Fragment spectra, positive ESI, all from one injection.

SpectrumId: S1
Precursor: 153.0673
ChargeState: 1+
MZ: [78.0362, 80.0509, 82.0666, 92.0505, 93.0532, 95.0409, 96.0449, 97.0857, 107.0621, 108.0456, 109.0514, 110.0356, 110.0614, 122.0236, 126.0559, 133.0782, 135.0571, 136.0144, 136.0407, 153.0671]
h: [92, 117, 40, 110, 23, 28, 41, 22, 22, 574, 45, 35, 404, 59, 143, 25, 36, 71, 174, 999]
ion: [null, "C5H6N+ loss of C2H3NO2", "C5H8N+ loss of C2HNO2", "C6H6N+ loss of CH3NO2", null, null, "C5H6NO+ loss of C2H3NO", null, null, "C6H6NO+ loss of CH3NO", null, null, "C6H8NO+ loss of HNCO", "C6H4NO2+ loss of CH5N", "C6H8NO2+ loss of HCN", null, "C7H7N2O+ loss of H2O", null, "C7H6NO2+ loss of NH3", "C7H9N2O2+ precursor"]
Annotation: Composition C7H9N2O2+; not identified further. Class: Pyridines and derivatives. Observed at 0.4 min.

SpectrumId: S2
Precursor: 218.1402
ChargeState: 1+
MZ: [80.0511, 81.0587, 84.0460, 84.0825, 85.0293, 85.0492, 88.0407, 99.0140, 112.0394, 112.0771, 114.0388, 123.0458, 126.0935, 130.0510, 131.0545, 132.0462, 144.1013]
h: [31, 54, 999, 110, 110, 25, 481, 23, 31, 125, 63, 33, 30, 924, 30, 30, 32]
ion: [null, null, "C4H6NO+", "C5H10N+", "C4H5O2+", null, "C3H6NO2+", null, null, "C6H10NO+", null, null, null, "C5H8NO3+ loss of C5H12O", null, null, null]
Annotation: Composition C10H20NO4+; not identified further. Observed at 0.4 min.

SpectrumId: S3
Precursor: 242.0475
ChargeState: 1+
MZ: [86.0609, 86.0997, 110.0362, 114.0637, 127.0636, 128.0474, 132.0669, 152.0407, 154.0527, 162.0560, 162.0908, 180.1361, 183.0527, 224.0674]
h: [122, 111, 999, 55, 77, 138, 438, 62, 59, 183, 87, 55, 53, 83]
ion: ["C4H8NO+", null, "C6H6O2+•", null, null, null, "C5H10NO3+", null, null, null, "C8H13NNaO+ loss of SO3", null, null, null]
Annotation: Likely formula C8H13NO4S ([M+Na]+, ion C8H13NNaO4S+). Class: Carboxylic acids and derivatives. Another ion of the same compound would help confirm this. Observed at 0.5 min.

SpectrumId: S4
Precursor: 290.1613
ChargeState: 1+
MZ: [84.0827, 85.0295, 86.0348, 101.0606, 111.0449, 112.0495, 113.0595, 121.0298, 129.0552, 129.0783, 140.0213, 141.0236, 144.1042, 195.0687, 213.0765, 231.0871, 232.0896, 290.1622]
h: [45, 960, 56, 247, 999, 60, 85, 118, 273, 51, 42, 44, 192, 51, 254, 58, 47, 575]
ion: ["C5H10N+", "C4H5O2+", null, "C5H9O2+", "C6H7O2+", null, null, "C7H5O2+", "C6H9O3+", null, "C2H6NO6+", null, "C7H14NO2+", null, "C10H13O5+ loss of C3H11NO", "C10H15O6+ loss of C3H9N", null, "C13H24NO6+ precursor"]
Annotation: [M+H]+ of CAR 6:1;O2, C13H23NO6 (rule-based lipid annotation). Observed at 0.6 min.

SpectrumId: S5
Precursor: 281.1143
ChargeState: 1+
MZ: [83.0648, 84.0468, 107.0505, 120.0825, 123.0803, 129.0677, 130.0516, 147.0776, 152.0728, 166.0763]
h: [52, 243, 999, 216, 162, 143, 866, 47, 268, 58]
ion: [null, null, "C7H7O+", null, null, "C5H9N2O2+", "C5H8NO3+", "C5H11N2O3+", "C8H10NO2+", null]
Annotation: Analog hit: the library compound | NC(=O)CCC(NC(=O)CCc1ccccc1)C(=O)O | [M+H]+ | delta +1.9793 | +O -CH2. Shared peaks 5, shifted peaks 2. That gives C13H16N2O5 ([M+H]+). Treat the relationship as a lead only. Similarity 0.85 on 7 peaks. Observed at 0.7 min.

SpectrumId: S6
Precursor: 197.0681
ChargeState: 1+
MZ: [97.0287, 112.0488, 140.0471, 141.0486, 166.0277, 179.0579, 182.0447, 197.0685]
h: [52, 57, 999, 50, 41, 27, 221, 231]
ion: ["C5H5O2+", null, "C5H6N3O2+ loss of C2H3NO", null, null, null, "C6H6N4O3+•", "C7H9N4O3+ precursor"]
Annotation: [M+H]+, C7H8N4O3, Cn1c(=O)[nH]c2[nH]c(=O)n(C)c2c1=O, 1,7-dimethyluric acid [level 2]. (Organoheterocyclic compounds / Imidazopyrimidines). Observed at 0.9 min.

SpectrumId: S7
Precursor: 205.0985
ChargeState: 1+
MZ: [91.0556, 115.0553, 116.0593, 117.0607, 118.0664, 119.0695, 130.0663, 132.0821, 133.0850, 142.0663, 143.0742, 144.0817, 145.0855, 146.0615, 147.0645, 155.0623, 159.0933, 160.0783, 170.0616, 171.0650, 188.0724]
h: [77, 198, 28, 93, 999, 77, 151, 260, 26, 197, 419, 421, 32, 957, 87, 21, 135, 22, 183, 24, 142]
ion: ["C7H7+", "C9H7+ loss of C2H6N2O2", null, null, "C8H8N+ (piece *c1c[nH]c2ccccc12)", null, "C9H8N+ indolylmethyl (quinolinium)", "C9H10N+ (piece *Cc1c[nH]c2ccccc12)", null, "C10H8N+ loss of CH5NO2", "C10H9N+•", "C10H10N+ loss of CH3NO2", null, "C9H8NO+ loss of C2H5NO", null, null, "C10H11N2+ tryptophan immonium", null, "C11H8NO+ loss of H2O + NH3", null, "C11H10NO2+ loss of NH3"]
Annotation: Level 2: Tryptophan | C11H12N2O2 | [M+H]+ | NC(Cc1c[nH]c2ccccc12)C(=O)O Regioisomers cannot be ruled out by MS2. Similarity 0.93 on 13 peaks. Observed at 1.0 min.

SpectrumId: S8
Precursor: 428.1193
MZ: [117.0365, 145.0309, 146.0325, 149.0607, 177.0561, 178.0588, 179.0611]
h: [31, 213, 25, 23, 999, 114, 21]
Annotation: No annotation. Observed at 1.4 min.

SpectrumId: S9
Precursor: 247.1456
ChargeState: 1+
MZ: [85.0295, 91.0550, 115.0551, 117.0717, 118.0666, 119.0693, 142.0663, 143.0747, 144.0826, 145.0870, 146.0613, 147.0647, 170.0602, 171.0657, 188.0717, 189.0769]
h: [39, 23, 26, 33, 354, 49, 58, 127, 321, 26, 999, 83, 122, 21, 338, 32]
ion: [null, null, null, null, "C8H8N+", null, "C10H8N+", "C10H9N+•", "C10H10N+", null, "C9H8NO+", null, null, null, "C11H10NO2+ loss of C3H9N", null]
Annotation: Composition C14H19N2O2+; not identified further. Class: Carboxylic acids and derivatives. Observed at 1.5 min.

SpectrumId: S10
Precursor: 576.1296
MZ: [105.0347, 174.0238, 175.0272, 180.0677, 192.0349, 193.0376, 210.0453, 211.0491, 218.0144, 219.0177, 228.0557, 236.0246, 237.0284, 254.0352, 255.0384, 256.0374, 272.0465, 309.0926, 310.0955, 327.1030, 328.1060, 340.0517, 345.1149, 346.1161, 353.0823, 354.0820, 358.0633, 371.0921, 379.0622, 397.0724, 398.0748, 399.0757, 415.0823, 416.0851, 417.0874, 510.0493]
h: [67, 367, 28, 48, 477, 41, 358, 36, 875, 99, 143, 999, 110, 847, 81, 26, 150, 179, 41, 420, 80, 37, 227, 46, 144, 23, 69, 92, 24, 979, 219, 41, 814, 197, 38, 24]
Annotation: No confident match or formula. Observed at 1.7 min.

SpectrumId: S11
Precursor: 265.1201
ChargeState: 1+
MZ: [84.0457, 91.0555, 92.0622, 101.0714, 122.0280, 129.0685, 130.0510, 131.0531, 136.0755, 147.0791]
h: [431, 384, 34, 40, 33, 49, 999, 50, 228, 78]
ion: ["C4H6NO+", "C7H7+ benzyl/tropylium", null, "C4H9N2O+", null, null, "C5H8NO3+ (piece *C(CCC(N)=O)C(=O)O)", null, null, null]
Annotation: [M+H]+, C13H16N2O4, NC(=O)CCC(NC(=O)Cc1ccccc1)C(=O)O, Phenylacetylglutamine [level 2]. Compound class: Organic acids and derivatives / Carboxylic acids and derivatives. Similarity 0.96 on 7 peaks. Observed at 2.0 min.

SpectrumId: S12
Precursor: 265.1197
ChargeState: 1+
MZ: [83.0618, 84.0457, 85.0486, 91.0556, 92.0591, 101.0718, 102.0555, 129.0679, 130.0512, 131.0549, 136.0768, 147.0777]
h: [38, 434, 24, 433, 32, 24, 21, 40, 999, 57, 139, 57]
ion: ["C4H7N2+", "C4H6NO+", null, "C7H7+ benzyl/tropylium", null, "C4H9N2O+", "C4H8NO2+", "C5H9N2O2+", "C5H8NO3+ (piece *C(CCC(N)=O)C(=O)O)", null, "C8H10NO+ (piece *NC(=O)Cc1ccccc1)", "C5H11N2O3+ (piece *NC(CCC(N)=O)C(=O)O)"]
Annotation: [M+H]+ of Phenylacetylglutamine (C13H16N2O4); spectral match. NC(=O)CCC(NC(=O)Cc1ccccc1)C(=O)O. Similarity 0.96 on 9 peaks. Observed at 2.0 min.

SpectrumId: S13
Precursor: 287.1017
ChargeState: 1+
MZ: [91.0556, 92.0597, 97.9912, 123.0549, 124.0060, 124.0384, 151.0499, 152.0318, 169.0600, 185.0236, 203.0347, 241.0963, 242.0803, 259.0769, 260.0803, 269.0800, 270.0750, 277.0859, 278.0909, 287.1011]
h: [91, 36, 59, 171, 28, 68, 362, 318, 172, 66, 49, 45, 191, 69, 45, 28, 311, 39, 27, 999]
ion: ["C7H7+ benzyl/tropylium", null, null, "C4H8N2NaO+", null, "C4H7NNaO2+", "C5H8N2NaO2+", null, "C5H10N2NaO3+", null, null, "C12H14N2NaO2+ loss of CH2O2", "C12H13NNaO3+ loss of CH3NO", null, "C11H13N2NaO4+•", null, "C13H13NNaO4+ loss of NH3", null, null, "C13H16N2NaO4+ precursor"]
Annotation: Phenylacetylglutamine, NC(=O)CCC(NC(=O)Cc1ccccc1)C(=O)O; C13H16N2O4, [M+Na]+. No standard was run. Class: Carboxylic acids and derivatives. Observed at 2.0 min.
Possible structures for C13H16N2O4 [M+Na]+ (probability): 0.95 Phenylacetylglutamine, NC(=O)CCC(NC(=O)Cc1ccccc1)C(=O)O; 0.05 not listed

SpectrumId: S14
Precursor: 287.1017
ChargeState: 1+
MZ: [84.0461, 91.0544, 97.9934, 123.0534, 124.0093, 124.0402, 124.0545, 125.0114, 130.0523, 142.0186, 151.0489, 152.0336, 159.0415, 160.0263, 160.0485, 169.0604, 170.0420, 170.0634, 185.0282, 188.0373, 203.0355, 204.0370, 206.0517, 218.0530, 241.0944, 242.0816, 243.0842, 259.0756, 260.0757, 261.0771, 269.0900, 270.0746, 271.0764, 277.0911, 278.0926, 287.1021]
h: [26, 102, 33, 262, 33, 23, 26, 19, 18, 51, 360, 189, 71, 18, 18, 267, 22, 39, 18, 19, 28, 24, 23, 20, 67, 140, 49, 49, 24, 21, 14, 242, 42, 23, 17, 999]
ion: ["C4H6NO+", "C7H7+ benzyl/tropylium", null, "C4H8N2NaO+", null, "C6H6NO2+", null, null, null, null, "C5H8N2NaO2+", "C5H7NNaO3+", "C5H7N2O4+", null, null, "C5H10N2NaO3+", null, null, null, "C10H6NO3+ loss of C3H10NNaO", "C11H7O4+ loss of C2H9N2Na", null, null, null, null, "C12H13NNaO3+ loss of CH3NO", null, null, null, null, null, "C13H13NNaO4+ loss of NH3", null, null, null, "C13H16N2NaO4+ precursor"]
Annotation: Phenylacetylglutamine, NC(=O)CCC(NC(=O)Cc1ccccc1)C(=O)O; C13H16N2O4, [M+Na]+. No standard was run. Class: Carboxylic acids and derivatives. Observed at 2.0 min.
Possible structures for C13H16N2O4 [M+Na]+ (probability): 0.94 Phenylacetylglutamine, NC(=O)CCC(NC(=O)Cc1ccccc1)C(=O)O; 0.06 not listed

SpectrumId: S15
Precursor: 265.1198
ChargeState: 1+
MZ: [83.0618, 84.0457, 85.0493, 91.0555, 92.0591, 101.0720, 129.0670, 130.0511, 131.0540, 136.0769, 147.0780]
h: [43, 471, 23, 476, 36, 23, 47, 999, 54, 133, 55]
ion: ["C4H7N2+", "C4H6NO+", null, "C7H7+ benzyl/tropylium", null, "C4H9N2O+", "C5H9N2O2+", "C5H8NO3+ (piece *C(CCC(N)=O)C(=O)O)", null, "C8H10NO+ (piece *NC(=O)Cc1ccccc1)", "C5H11N2O3+ (piece *NC(CCC(N)=O)C(=O)O)"]
Annotation: C13H16N2O4, seen as [M+H]+. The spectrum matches Phenylacetylglutamine, NC(=O)CCC(NC(=O)Cc1ccccc1)C(=O)O (MSI level 2). A positional isomer or stereoisomer could give the same spectrum. Class: Organic acids and derivatives > Carboxylic acids and derivatives. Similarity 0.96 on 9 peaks. Observed at 2.0 min.

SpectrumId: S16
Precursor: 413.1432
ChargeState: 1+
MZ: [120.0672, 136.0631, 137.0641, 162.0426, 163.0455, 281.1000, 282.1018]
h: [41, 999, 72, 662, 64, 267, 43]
ion: ["C4H10NO3+ (piece *NC(C(=O)O)C(C)O)", "C5H6N5+ protonated adenine", null, "C6H4N5O+", null, null, null]
Annotation: Level 2: N6-Threonylcarbamoyladenosine | C15H20N6O8 | [M+H]+ | CC(O)C(NC(=O)Nc1ncnc2c1ncn2C1OC(CO)C(O)C1O)C(=O)O. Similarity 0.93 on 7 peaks. Observed at 2.3 min.

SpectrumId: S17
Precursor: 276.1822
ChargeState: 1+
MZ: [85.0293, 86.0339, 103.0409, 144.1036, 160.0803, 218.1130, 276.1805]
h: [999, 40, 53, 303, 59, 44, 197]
ion: ["C4H5O2+", null, "C4H7O3+", "C7H14NO2+", null, null, "C13H26NO5+ precursor"]
Annotation: [M+H]+ of CAR 6:0;O, C13H25NO5 (rule-based lipid annotation). The places of the oxygens and of any double bond are not determined. Observed at 2.3 min.

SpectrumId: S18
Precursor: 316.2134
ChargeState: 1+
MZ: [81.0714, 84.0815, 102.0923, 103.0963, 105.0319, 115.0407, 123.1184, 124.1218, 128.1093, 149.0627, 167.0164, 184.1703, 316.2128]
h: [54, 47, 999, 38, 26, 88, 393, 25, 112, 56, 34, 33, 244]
ion: ["C6H9+", "C5H10N+", "C5H12NO+", null, null, "C5H7O3+", "C9H15+", null, "C7H14NO+", null, null, null, "C16H30NO5+ precursor"]
Annotation: Likely formula C16H29NO5 ([M+H]+, ion C16H30NO5+). Observed at 2.4 min.
Possible structures for C16H29NO5 [M+H]+ (probability): 0.11 COC(=O)CCC(=O)OCCN1C(C)(C)CC(O)CC1(C)C; 0.03 CC1(C)CC(OC(=O)CCCC(=O)O)CC(C)(C)N1CCO (in silico); 0.03 COC(=O)CCC(=O)OC1CC(C)(C)N(CCO)C(C)(C)C1 (in silico); 0.83 not listed

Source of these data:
Sample origin: Homo sapiens
Acquired on: maXis
Material: urine
Treatment: before probiotic supplement
Method: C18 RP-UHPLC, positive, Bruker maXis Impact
Clinical group: pregnant
Dataset: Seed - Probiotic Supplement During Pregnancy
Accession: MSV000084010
